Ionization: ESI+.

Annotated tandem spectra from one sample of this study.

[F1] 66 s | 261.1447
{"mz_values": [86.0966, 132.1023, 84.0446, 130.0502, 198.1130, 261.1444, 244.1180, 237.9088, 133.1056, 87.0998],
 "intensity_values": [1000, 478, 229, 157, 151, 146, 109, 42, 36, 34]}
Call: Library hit: gamma-Glutamylleucine; C11H20N2O5; [M+H]+; CC(C)CC(N=C(O)CCC(N)C(=O)O)C(=O)O. Isomers are not excluded.
Peaks: 84.0446 = C4H6NO+; 86.0966 = C5H12N+; 130.0502 = C5H8NO3+; 132.1023 = C6H14NO2+; 198.1130 = C10H16NO3+ (loss of CH5NO2); 244.1180 = C11H18NO5+ (loss of NH3); 261.1444 = precursor

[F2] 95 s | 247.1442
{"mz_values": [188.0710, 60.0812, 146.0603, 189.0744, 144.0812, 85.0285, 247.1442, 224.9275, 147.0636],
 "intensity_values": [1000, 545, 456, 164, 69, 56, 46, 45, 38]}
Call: C14H18N2O2, seen as [M+H]+. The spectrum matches Hypaphorine, C[N+](C)(C)C(Cc1c[nH]c2ccccc12)C(=O)[O-] (MSI level 2).
Peaks: 60.0812 = C3H10N+ protonated trimethylamine; 144.0812 = C10H10N+; 146.0603 = C9H8NO+; 188.0710 = C11H10NO2+ (loss of C3H9N); 247.1442 = precursor

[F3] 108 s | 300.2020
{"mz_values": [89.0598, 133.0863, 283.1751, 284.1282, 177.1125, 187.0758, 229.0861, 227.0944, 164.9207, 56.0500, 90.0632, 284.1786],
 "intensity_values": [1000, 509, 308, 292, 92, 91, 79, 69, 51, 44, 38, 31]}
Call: Hexaethylene glycol, OCCOCCOCCOCCOCCOCCO; C12H26O7, [M+NH4]+. No standard was run. Class: Organooxygen compounds. Confidence 0.90.
Structure candidates for C12H26O7 [M+NH4]+, most likely first: Hexaethylene glycol, OCCOCCOCCOCCOCCOCCO 90%; other 10%
Peaks: 89.0598 = C4H9O2+ (*CCOCCO); 133.0863 = C6H13O3+ (*CCOCCOCCO); 283.1751 = C12H27O7+ (loss of NH3)

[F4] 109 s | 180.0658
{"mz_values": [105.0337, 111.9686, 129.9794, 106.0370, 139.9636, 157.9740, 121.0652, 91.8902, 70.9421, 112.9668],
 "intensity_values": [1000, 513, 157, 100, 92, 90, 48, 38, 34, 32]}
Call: The ion is C9H10NO3+. Class: Benzene and substituted derivatives. Confidence 1.00.
Peaks: 105.0337 = C7H5O+ (loss of C2H5NO2); 121.0652 = C8H9O+ (loss of CHNO2)

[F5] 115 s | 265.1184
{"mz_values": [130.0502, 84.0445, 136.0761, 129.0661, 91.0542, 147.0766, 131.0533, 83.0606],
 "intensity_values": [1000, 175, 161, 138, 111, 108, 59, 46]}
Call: C13H16N2O4, seen as [M+H]+. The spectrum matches Phenylacetylglutamine, NC(=O)CCC(NC(=O)Cc1ccccc1)C(=O)O (MSI level 2).
Peaks: 83.0606 = C4H7N2+; 84.0445 = C4H6NO+; 91.0542 = C7H7+ benzyl/tropylium; 129.0661 = C5H9N2O2+; 130.0502 = C5H8NO3+ (*C(CCC(N)=O)C(=O)O); 136.0761 = C8H10NO+ (*NC(=O)Cc1ccccc1); 147.0766 = C5H11N2O3+ (*NC(CCC(N)=O)C(=O)O)

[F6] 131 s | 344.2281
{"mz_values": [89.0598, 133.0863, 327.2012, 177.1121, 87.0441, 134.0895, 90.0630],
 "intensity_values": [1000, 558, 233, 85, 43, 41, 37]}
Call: heptaethylene glycol, OCCOCCOCCOCCOCCOCCOCCO; C14H30O8, [M+NH4]+. No standard was run. Confidence 0.96.
Structure candidates for C14H30O8 [M+NH4]+, most likely first: heptaethylene glycol, OCCOCCOCCOCCOCCOCCOCCO 96%; other 4%
Peaks: 87.0441 = C4H7O2+; 89.0598 = C4H9O2+ (*CCOCCO); 133.0863 = C6H13O3+ (*CCOCCOCCO); 177.1121 = C8H17O4+ (*CCOCCOCCOCCO); 327.2012 = C14H31O8+ (loss of NH3)

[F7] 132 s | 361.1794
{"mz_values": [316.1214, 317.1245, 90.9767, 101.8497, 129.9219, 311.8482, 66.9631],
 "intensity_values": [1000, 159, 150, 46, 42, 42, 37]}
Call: Not annotated.

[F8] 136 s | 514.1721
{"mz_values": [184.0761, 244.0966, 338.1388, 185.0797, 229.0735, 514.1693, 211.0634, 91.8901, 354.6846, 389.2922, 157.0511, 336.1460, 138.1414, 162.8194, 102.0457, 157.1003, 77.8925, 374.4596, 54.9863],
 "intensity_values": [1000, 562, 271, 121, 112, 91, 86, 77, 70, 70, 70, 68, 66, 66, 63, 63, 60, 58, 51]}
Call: Not annotated.

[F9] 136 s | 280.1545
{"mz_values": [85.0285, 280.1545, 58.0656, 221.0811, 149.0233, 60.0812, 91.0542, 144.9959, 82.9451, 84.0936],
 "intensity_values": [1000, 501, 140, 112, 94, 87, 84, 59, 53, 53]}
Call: The ion is C15H22NO4+. Class: Fatty Acyls. Confidence 1.00.
Peaks: 58.0656 = C3H8N+; 60.0812 = C3H10N+; 85.0285 = C4H5O2+; 91.0542 = C7H7+; 149.0233 = C8H5O3+; 221.0811 = C12H13O4+ (loss of C3H9N); 280.1545 = precursor

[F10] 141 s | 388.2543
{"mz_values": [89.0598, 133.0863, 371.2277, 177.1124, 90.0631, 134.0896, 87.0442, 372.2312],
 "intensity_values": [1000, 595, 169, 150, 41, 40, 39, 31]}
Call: Octaethylene glycol, OCCOCCOCCOCCOCCOCCOCCOCCO; C16H34O9, [M+NH4]+. No standard was run. Class: Organooxygen compounds. Confidence 0.90.
Structure candidates for C16H34O9 [M+NH4]+, most likely first: Octaethylene glycol, OCCOCCOCCOCCOCCOCCOCCOCCO 90%; other 10%
Peaks: 89.0598 = C4H9O2+ (*CCOCCO); 133.0863 = C6H13O3+ (*CCOCCOCCO); 177.1124 = C8H17O4+ (*CCOCCOCCOCCO); 371.2277 = C16H35O9+ (loss of NH3)

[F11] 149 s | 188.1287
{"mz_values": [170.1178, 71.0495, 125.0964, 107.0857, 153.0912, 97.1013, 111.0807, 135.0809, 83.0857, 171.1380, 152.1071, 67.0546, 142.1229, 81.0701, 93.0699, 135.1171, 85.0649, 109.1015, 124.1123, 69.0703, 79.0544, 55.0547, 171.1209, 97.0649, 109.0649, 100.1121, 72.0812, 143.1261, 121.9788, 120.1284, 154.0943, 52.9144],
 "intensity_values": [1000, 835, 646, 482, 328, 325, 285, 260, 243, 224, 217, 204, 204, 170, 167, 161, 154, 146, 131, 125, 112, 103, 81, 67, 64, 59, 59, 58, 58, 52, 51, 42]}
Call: The ion is C9H18NO3+. Confidence 0.96.
Structure candidates for C9H17NO3 [M+H]+, most likely first: 9-amino-9-oxononanoic acid, NC(=O)CCCCCCCC(=O)O 6%; 8-amino-7-oxononanoic acid, CC(N)C(=O)CCCCCC(=O)O 4%; other 90%
Peaks: 55.0547 = C4H7+; 67.0546 = C5H7+; 69.0703 = C5H9+; 71.0495 = C4H7O+; 72.0812 = C4H10N+; 79.0544 = C6H7+; 81.0701 = C6H9+; 83.0857 = C6H11+; 85.0649 = C5H9O+; 93.0699 = C7H9+ (loss of C2H9NO3); 97.0649 = C6H9O+ (loss of C3H9NO2); 97.1013 = C7H13+ (loss of C2H5NO3); 100.1121 = C6H14N+ (loss of C3H4O3); 107.0857 = C8H11+ (loss of CH7NO3); 109.0649 = C7H9O+ (loss of C2H9NO2); 109.1015 = C8H13+ (loss of CH5NO3); 111.0807 = C7H11O+ (loss of C2H7NO2); 124.1123 = C8H14N+ (loss of CH2O2 + H2O); 125.0964 = C8H13O+ (loss of CH5NO2); 135.0809 = C9H11O+ (loss of 2 H2O + NH3); 142.1229 = C8H16NO+ (loss of CH2O2); 152.1071 = C9H14NO+ (loss of 2 H2O); 153.0912 = C9H13O2+ (loss of H2O + NH3); 170.1178 = C9H16NO2+ (loss of H2O)

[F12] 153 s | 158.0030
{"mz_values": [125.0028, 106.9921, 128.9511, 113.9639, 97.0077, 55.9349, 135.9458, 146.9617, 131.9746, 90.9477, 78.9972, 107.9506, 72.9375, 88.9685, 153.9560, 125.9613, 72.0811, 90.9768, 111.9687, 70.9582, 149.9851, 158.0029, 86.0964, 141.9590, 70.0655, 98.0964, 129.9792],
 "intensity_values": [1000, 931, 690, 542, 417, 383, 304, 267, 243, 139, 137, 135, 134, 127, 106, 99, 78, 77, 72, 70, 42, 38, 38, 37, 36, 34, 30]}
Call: Unassigned.

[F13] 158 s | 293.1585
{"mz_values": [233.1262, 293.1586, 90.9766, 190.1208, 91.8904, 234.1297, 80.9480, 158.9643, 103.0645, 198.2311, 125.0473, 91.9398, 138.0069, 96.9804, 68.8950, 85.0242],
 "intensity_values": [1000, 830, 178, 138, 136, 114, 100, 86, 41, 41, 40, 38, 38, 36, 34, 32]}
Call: Not annotated.

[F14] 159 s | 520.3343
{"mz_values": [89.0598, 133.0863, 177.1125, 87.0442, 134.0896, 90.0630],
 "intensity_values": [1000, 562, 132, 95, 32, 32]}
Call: undecaethylene glycol, C22H46O12, [M+NH4]+, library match (level 2). SMILES OCCOCCOCCOCCOCCOCCOCCOCCOCCOCCOCCO.
Peaks: 87.0442 = C4H7O2+; 89.0598 = C4H9O2+ (*CCOCCO); 133.0863 = C6H13O3+ (*CCOCCOCCO); 177.1125 = C8H17O4+ (*CCOCCOCCOCCO)

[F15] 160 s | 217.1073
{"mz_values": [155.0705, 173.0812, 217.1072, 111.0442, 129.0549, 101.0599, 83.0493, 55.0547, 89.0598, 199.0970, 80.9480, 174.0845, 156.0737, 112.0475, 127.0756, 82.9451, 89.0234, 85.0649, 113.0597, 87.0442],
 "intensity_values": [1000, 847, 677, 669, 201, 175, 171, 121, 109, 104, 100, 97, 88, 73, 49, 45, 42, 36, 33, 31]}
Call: The ion is C10H17O5+. Confidence 0.99.
Peaks: 55.0547 = C4H7+; 83.0493 = C5H7O+; 89.0234 = C3H5O3+; 89.0598 = C4H9O2+; 101.0599 = C5H9O2+; 111.0442 = C6H7O2+; 127.0756 = C7H11O2+ (loss of C3H6O3); 129.0549 = C6H9O3+ (loss of C4H8O2); 155.0705 = C8H11O3+ (loss of C2H6O2); 173.0812 = C8H13O4+ (loss of C2H4O); 199.0970 = C10H15O4+ (loss of H2O); 217.1072 = precursor

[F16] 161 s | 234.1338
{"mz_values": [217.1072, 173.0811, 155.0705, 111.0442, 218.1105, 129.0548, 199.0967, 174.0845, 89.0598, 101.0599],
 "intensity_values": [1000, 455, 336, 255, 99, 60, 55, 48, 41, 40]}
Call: The ion is C10H20NO5+. Confidence 1.00.
Peaks: 89.0598 = C4H9O2+; 101.0599 = C5H9O2+; 111.0442 = C6H7O2+; 129.0548 = C6H9O3+; 155.0705 = C8H11O3+ (loss of C2H9NO2); 173.0811 = C8H13O4+ (loss of C2H7NO); 199.0967 = C10H15O4+ (loss of H2O + NH3); 217.1072 = C10H17O5+ (loss of NH3)

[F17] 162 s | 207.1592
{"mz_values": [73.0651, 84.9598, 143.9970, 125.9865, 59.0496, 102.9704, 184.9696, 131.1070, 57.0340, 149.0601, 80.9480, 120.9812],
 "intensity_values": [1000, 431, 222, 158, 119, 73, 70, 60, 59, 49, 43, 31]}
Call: Ion C10H23O4+, likely [M+H]+ of C10H22O4; structure open. Class: Organooxygen compounds. Confidence 0.95.
Structure candidates for C10H22O4 [M+H]+, most likely first: COCC(C)OCC(C)OCC(C)O 48%; 2-[2-(2-methoxypropoxy)propoxy]propan-1-ol, COC(C)COC(C)COC(C)CO 11%; 2-[1-(1-methoxypropan-2-yloxy)propan-2-yloxy]propan-1-ol, COCC(C)OCC(C)OC(C)CO 4%; 1-[1-(2-methoxypropoxy)propan-2-yloxy]propan-2-ol, COC(C)COCC(C)OCC(C)O 4%; other 33%
Peaks: 57.0340 = C3H5O+; 59.0496 = C3H7O+; 73.0651 = C4H9O+; 131.1070 = C7H15O2+ (loss of C3H8O2)

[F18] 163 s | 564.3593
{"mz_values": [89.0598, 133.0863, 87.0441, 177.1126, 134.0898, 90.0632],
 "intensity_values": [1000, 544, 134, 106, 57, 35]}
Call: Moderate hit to dodecaethylene glycol, OCCOCCOCCOCCOCCOCCOCCOCCOCCOCCOCCOCCO; C24H50O13 as [M+NH4]+. The formula is firmer than the structure. Belongs to Organic oxygen compounds > Organooxygen compounds.
Peaks: 87.0441 = C4H7O2+; 89.0598 = C4H9O2+; 133.0863 = C6H13O3+; 177.1126 = C8H17O4+
